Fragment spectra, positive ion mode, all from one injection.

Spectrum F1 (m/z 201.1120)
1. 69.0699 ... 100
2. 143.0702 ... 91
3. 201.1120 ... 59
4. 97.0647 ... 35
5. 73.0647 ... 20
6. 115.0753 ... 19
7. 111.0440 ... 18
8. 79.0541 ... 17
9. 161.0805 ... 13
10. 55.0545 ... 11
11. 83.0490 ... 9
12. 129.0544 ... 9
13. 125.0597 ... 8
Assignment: Ion formula C10H17O4+; adduct and structure open. Confidence 1.00. Elutes at 280 s.
Fragment ions: 55.0545 C4H7+ (loss of C6H10O4) | 69.0699 C5H9+ (loss of C5H8O4) | 73.0647 C4H9O+ (loss of C6H8O3) | 79.0541 C6H7+ (loss of C4H10O4) | 83.0490 C5H7O+ (loss of C5H10O3) | 97.0647 C6H9O+ (loss of C4H8O3) | 111.0440 C6H7O2+ (loss of C4H10O2) | 115.0753 C6H11O2+ (loss of C4H6O2) | 125.0597 C7H9O2+ (loss of C3H8O2) | 129.0544 C6H9O3+ (loss of C4H8O) | 143.0702 C7H11O3+ (loss of C3H6O) | 161.0805 C7H13O4+ (loss of C3H4) | 201.1120 precursor

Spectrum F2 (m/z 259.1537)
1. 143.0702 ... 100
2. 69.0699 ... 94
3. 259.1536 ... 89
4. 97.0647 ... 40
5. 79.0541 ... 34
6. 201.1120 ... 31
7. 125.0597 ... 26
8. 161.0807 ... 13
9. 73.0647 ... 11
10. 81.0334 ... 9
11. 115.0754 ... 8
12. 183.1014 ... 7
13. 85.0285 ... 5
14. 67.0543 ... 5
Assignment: Ion formula C13H23O5+; adduct and structure open. Confidence 0.96. Elutes at 281 s.
Fragment ions: 67.0543 C5H7+ (loss of C8H16O5) | 69.0699 C5H9+ (loss of C8H14O5) | 73.0647 C4H9O+ (loss of C9H14O4) | 79.0541 C6H7+ (loss of C7H16O5) | 81.0334 C5H5O+ (loss of C8H18O4) | 85.0285 C4H5O2+ (loss of C9H18O3) | 97.0647 C6H9O+ (loss of C7H14O4) | 115.0754 C6H11O2+ (loss of C7H12O3) | 125.0597 C7H9O2+ (loss of C6H14O3) | 143.0702 C7H11O3+ (loss of C6H12O2) | 161.0807 C7H13O4+ (loss of C6H10O) | 183.1014 C10H15O3+ (loss of C3H8O2) | 201.1120 C10H17O4+ (loss of C3H6O) | 259.1536 precursor

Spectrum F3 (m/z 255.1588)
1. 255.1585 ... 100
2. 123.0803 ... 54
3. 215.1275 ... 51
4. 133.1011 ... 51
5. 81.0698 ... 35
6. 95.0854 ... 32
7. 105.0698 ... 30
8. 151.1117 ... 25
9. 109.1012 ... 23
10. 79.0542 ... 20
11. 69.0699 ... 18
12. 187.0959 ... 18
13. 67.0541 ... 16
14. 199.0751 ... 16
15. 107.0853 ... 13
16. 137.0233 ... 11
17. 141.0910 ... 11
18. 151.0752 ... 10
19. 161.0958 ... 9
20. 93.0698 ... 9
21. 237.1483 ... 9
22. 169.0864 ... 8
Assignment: Ion formula C14H23O4+; adduct and structure open. Confidence 0.97. Elutes at 281 s.
Fragment ions: 67.0541 C5H7+ (loss of C9H16O4) | 69.0699 C5H9+ (loss of C9H14O4) | 79.0542 C6H7+ (loss of C8H16O4) | 81.0698 C6H9+ (loss of C8H14O4) | 93.0698 C7H9+ (loss of C7H14O4) | 95.0854 C7H11+ (loss of C7H12O4) | 105.0698 C8H9+ (loss of C6H14O4) | 107.0853 C8H11+ (loss of C6H12O4) | 109.1012 C8H13+ (loss of C6H10O4) | 123.0803 C8H11O+ (loss of C6H12O3) | 133.1011 C10H13+ (loss of C4H10O4) | 137.0233 C7H5O3+ (loss of C7H18O) | 141.0910 C8H13O2+ (loss of C6H10O2) | 151.0752 C9H11O2+ (loss of C5H12O2) | 151.1117 C10H15O+ (loss of C4H8O3) | 161.0958 C11H13O+ (loss of C3H10O3) | 169.0864 C9H13O3+ (loss of C5H10O) | 187.0959 C9H15O4+ (loss of C5H8) | 215.1275 C11H19O4+ (loss of C3H4) | 237.1483 C14H21O3+ (loss of H2O) | 255.1585 precursor

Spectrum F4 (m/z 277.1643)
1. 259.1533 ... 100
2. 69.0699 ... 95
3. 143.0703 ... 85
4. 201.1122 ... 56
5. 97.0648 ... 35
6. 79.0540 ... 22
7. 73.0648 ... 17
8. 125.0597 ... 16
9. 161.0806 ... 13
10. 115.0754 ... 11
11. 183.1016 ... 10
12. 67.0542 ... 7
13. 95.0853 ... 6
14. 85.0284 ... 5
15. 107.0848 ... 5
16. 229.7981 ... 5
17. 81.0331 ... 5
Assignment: C13H25O6+; most likely C13H24O6 as [M+H]+. No structure assigned. Likely class: Fatty Acyls. Confidence 0.99. Elutes at 282 s.
Fragment ions: 67.0542 C5H7+ | 69.0699 C5H9+ | 73.0648 C4H9O+ | 79.0540 C6H7+ (loss of C7H18O6) | 81.0331 C5H5O+ (loss of C8H20O5) | 85.0284 C4H5O2+ (loss of C9H20O4) | 95.0853 C7H11+ (loss of C6H14O6) | 97.0648 C6H9O+ (loss of C7H16O5) | 107.0848 C8H11+ (loss of C5H14O6) | 115.0754 C6H11O2+ (loss of C7H14O4) | 125.0597 C7H9O2+ (loss of C6H16O4) | 143.0703 C7H11O3+ (loss of C6H14O3) | 161.0806 C7H13O4+ (loss of C6H12O2) | 183.1016 C10H15O3+ (loss of C3H10O3) | 201.1122 C10H17O4+ (loss of C3H8O2) | 259.1533 C13H23O5+ (loss of H2O)
Ranked candidates for C13H24O6 [M+H]+: 0.17 O=C(CCCCCC(=O)OCCCO)OCCCO (in silico) | 0.15 bis(2-hydroxypropyl) heptanedioate, CC(O)COC(=O)CCCCCC(=O)OCC(C)O | 0.68 not listed

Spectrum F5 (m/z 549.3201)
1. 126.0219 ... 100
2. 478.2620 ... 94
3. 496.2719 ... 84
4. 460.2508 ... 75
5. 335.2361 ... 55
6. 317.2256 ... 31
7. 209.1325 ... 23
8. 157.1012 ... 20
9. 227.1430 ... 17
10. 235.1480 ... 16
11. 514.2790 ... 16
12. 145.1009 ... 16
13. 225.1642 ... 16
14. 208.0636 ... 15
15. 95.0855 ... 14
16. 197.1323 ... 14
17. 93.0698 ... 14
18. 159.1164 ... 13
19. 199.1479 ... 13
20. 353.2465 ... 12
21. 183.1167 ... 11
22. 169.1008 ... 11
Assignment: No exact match. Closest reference: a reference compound, CC(CCC(=O)O)C1CCC2C3C(O)CC4CC(NCCS(=O)(=O)O)CCC4(C)C3CC(O)C12C ([M+NH4]+ 533.3255), shifted by +15.9949 (+O). Ion C26H49N2O8S+, neutral C26H45NO8S. The link is tentative. Elutes at 282 s.
Fragment ions: 93.0698 C7H9+ | 95.0855 C7H11+ | 126.0219 C2H8NO3S+ | 145.1009 C11H13+ | 157.1012 C12H13+ | 159.1164 C12H15+ | 169.1008 C13H13+ | 183.1167 C14H15+ | 199.1479 C15H19+ | 225.1642 C17H21+ | 227.1430 C16H19O+ | 460.2508 C26H38NO4S+ (loss of H11NO4) | 478.2620 C26H40NO5S+ (loss of H9NO3) | 496.2719 C26H42NO6S+ (loss of 2 H2O + NH3)

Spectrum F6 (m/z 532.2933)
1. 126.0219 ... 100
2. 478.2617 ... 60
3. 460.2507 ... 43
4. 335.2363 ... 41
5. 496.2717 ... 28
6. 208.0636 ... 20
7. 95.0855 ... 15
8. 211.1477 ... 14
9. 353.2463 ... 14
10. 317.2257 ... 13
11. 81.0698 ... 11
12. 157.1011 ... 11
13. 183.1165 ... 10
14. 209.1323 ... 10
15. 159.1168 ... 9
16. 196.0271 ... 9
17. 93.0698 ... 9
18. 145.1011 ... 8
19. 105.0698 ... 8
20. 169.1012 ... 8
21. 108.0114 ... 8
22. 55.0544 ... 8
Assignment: C26H46NO8S+; most likely C26H45NO8S as [M+H]+. No structure assigned. Likely class: Steroids and steroid derivatives. Confidence 0.98. Elutes at 282 s.
Fragment ions: 55.0544 C4H7+ | 81.0698 C6H9+ | 93.0698 C7H9+ | 95.0855 C7H11+ | 105.0698 C8H9+ | 108.0114 C2H6NO2S+ | 126.0219 C2H8NO3S+ | 145.1011 C11H13+ | 157.1011 C12H13+ | 159.1168 C12H15+ | 169.1012 C13H13+ | 183.1165 C14H15+ | 196.0271 C5H10NO5S+ | 208.0636 C7H14NO4S+ | 209.1323 C16H17+ | 211.1477 C16H19+ | 317.2257 C24H29+ | 335.2363 C24H31O+ (loss of C2H15NO7S) | 353.2463 C24H33O2+ (loss of C2H13NO6S) | 460.2507 C26H38NO4S+ (loss of H8O4) | 478.2617 C26H40NO5S+ (loss of 3 H2O) | 496.2717 C26H42NO6S+ (loss of 2 H2O)
Ranked candidates for C26H45NO8S [M+H]+: 0.09 CC(CCC(=O)NCCS(=O)(=O)O)C1CCC2C3C(O)CC4C(O)C(O)CCC4(C)C3CC(O)C12C | 0.05 CC(CCC(=O)NCCS(=O)(=O)O)C1CCC2(O)C3C(O)CC4CC(O)CC(O)C4(C)C3CCC12C | 0.05 CC(CC(O)C(=O)NCCS(=O)(=O)O)C1CC(O)C2C3C(O)CC4CC(O)CCC4(C)C3CCC12C | 0.03 CC(CCC(=O)NCCS(=O)(=O)O)C1CCC2C3C(O)C(O)C4CC(O)CCC4(C)C3CC(O)C12C (in silico) | 0.78 not listed

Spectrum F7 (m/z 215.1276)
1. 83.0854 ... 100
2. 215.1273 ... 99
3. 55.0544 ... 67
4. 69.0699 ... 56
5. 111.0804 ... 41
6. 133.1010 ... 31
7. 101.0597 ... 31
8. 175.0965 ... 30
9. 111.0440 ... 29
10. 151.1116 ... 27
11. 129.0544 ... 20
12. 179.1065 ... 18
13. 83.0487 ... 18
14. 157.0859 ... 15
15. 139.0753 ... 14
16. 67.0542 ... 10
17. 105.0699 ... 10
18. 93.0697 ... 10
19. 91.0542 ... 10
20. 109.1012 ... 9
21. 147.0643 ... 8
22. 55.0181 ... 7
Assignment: Ion formula C11H19O4+; adduct and structure open. Confidence 1.00. Elutes at 282 s.
Fragment ions: 55.0181 C3H3O+ (loss of C8H16O3) | 55.0544 C4H7+ (loss of C7H12O4) | 67.0542 C5H7+ (loss of C6H12O4) | 69.0699 C5H9+ (loss of C6H10O4) | 83.0487 C5H7O+ (loss of C6H12O3) | 83.0854 C6H11+ (loss of C5H8O4) | 91.0542 C7H7+ (loss of C4H12O4) | 93.0697 C7H9+ (loss of C4H10O4) | 101.0597 C5H9O2+ (loss of C6H10O2) | 105.0699 C8H9+ (loss of C3H10O4) | 109.1012 C8H13+ (loss of C3H6O4) | 111.0440 C6H7O2+ (loss of C5H12O2) | 111.0804 C7H11O+ (loss of C4H8O3) | 129.0544 C6H9O3+ (loss of C5H10O) | 133.1010 C10H13+ (loss of CH6O4) | 139.0753 C8H11O2+ (loss of C3H8O2) | 147.0643 C6H11O4+ (loss of C5H8) | 151.1116 C10H15O+ (loss of CH2O2 + H2O) | 157.0859 C8H13O3+ (loss of C3H6O) | 175.0965 C8H15O4+ (loss of C3H4) | 179.1065 C11H15O2+ (loss of 2 H2O) | 215.1273 precursor

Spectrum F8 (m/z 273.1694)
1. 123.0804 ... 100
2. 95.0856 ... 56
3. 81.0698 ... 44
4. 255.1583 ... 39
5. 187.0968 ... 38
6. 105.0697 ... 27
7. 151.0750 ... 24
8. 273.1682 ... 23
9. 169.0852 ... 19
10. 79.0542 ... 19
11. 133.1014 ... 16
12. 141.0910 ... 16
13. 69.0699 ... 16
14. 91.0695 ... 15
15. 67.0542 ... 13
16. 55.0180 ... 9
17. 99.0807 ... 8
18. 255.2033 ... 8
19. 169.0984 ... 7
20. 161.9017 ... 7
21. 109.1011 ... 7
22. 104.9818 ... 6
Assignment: Ion formula C14H25O5+; adduct and structure open. Confidence 0.99. Elutes at 282 s.
Fragment ions: 55.0180 C3H3O+ | 67.0542 C5H7+ | 69.0699 C5H9+ | 79.0542 C6H7+ (loss of C8H18O5) | 81.0698 C6H9+ (loss of C8H16O5) | 95.0856 C7H11+ (loss of C7H14O5) | 99.0807 C6H11O+ (loss of C8H14O4) | 104.9818 C2HO5+ (loss of C12H24) | 105.0697 C8H9+ (loss of C6H16O5) | 109.1011 C8H13+ (loss of C6H12O5) | 123.0804 C8H11O+ (loss of C6H14O4) | 133.1014 C10H13+ (loss of C4H12O5) | 141.0910 C8H13O2+ (loss of C6H12O3) | 169.0852 C9H13O3+ (loss of C5H12O2) | 187.0968 C9H15O4+ (loss of C5H10O) | 255.1583 C14H23O4+ (loss of H2O) | 273.1682 precursor

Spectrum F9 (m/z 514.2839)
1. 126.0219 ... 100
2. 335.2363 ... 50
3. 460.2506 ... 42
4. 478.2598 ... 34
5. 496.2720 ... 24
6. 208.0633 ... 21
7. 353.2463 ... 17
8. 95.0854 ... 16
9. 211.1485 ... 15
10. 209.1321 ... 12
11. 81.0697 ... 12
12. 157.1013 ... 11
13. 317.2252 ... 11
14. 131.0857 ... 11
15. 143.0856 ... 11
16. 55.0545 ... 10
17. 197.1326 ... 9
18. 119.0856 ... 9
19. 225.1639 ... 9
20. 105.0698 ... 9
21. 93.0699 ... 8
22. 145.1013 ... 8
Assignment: Ion formula C26H44NO7S+; adduct and structure open. Confidence 1.00. Elutes at 283 s.
Fragment ions: 55.0545 C4H7+ | 81.0697 C6H9+ | 93.0699 C7H9+ | 95.0854 C7H11+ | 105.0698 C8H9+ | 119.0856 C9H11+ | 126.0219 C2H8NO3S+ | 131.0857 C10H11+ | 143.0856 C11H11+ | 145.1013 C11H13+ | 157.1013 C12H13+ | 197.1326 C15H17+ | 208.0633 C7H14NO4S+ | 209.1321 C16H17+ | 211.1485 C16H19+ | 225.1639 C17H21+ | 317.2252 C24H29+ (loss of C2H15NO7S) | 335.2363 C24H31O+ (loss of C2H13NO6S) | 353.2463 C24H33O2+ (loss of C2H11NO5S) | 460.2506 C26H38NO4S+ (loss of 3 H2O) | 496.2720 C26H42NO6S+ (loss of H2O)

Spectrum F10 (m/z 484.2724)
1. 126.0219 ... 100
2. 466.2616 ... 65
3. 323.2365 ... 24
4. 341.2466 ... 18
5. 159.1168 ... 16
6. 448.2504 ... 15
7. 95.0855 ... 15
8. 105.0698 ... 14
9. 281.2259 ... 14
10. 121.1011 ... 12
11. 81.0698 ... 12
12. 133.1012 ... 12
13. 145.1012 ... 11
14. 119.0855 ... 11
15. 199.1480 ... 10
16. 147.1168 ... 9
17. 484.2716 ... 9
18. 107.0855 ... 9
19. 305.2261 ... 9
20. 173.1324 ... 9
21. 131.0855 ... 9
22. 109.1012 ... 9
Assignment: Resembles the [M+H-H2O]+ spectrum of taurohyocholic acid (CC(CCC(=O)NCCS(=O)(=O)O)C1CCC2C3C(O)C(O)C4CC(O)CCC4(C)C3CCC12C, m/z 498.2884); the precursor differs by -CH2. That gives C25H42NO6S+. The scaffold is a hypothesis. Elutes at 283 s.
Fragment ions: 81.0698 C6H9+ | 95.0855 C7H11+ | 105.0698 C8H9+ | 107.0855 C8H11+ | 109.1012 C8H13+ | 119.0855 C9H11+ | 121.1011 C9H13+ | 126.0219 C2H8NO3S+ | 131.0855 C10H11+ | 133.1012 C10H13+ | 145.1012 C11H13+ | 147.1168 C11H15+ | 159.1168 C12H15+ | 173.1324 C13H17+ | 199.1480 C15H19+ | 305.2261 C23H29+ (loss of C2H13NO6S) | 323.2365 C23H31O+ (loss of C2H11NO5S) | 341.2466 C23H33O2+ (loss of C2H9NO4S) | 448.2504 C25H38NO4S+ (loss of 2 H2O) | 466.2616 C25H40NO5S+ (loss of H2O) | 484.2716 precursor

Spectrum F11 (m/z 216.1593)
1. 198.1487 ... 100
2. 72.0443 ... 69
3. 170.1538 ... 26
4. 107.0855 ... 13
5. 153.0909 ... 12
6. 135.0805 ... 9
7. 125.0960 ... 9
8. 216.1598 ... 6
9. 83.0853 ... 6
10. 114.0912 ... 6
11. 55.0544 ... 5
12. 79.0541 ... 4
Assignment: C11H22NO3+; most likely C11H21NO3 as [M+H]+. No structure assigned. Confidence 1.00. Elutes at 283 s.
Fragment ions: 55.0544 C4H7+ (loss of C7H15NO3) | 72.0443 C3H6NO+ (loss of C8H16O2) | 79.0541 C6H7+ (loss of C5H15NO3) | 83.0853 C6H11+ (loss of C5H11NO3) | 107.0855 C8H11+ (loss of C3H11NO3) | 114.0912 C6H12NO+ (loss of C5H10O2) | 125.0960 C8H13O+ (loss of C3H9NO2) | 135.0805 C9H11O+ (loss of C2H11NO2) | 153.0909 C9H13O2+ (loss of C2H9NO) | 170.1538 C10H20NO+ (loss of CH2O2) | 198.1487 C11H20NO2+ (loss of H2O) | 216.1598 precursor
Ranked candidates for C11H21NO3 [M+H]+: 0.22 CN(C)C(=O)CCCCCCCC(=O)O (in silico) | 0.78 not listed

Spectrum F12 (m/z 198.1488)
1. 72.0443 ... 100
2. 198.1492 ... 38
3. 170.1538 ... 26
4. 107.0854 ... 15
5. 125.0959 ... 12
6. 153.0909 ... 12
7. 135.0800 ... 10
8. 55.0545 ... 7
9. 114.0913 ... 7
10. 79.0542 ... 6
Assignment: Ion formula C11H20NO2+; adduct and structure open. Confidence 1.00. Elutes at 283 s.
Fragment ions: 55.0545 C4H7+ (loss of C7H13NO2) | 72.0443 C3H6NO+ (loss of C8H14O) | 79.0542 C6H7+ (loss of C5H13NO2) | 107.0854 C8H11+ (loss of C3H9NO2) | 114.0913 C6H12NO+ (loss of C5H8O) | 125.0959 C8H13O+ (loss of C3H7NO) | 135.0800 C9H11O+ (loss of C2H9NO) | 153.0909 C9H13O2+ (loss of C2H7N) | 170.1538 C10H20NO+ (loss of CO) | 198.1492 precursor

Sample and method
Source: Mus musculus
MS platform: Q Exactive
Material: blood serum
Extract: 70% methanol
Data set: BAAT knockout mouse metabolome
Keywords: Mouse, bile acid, BAAT
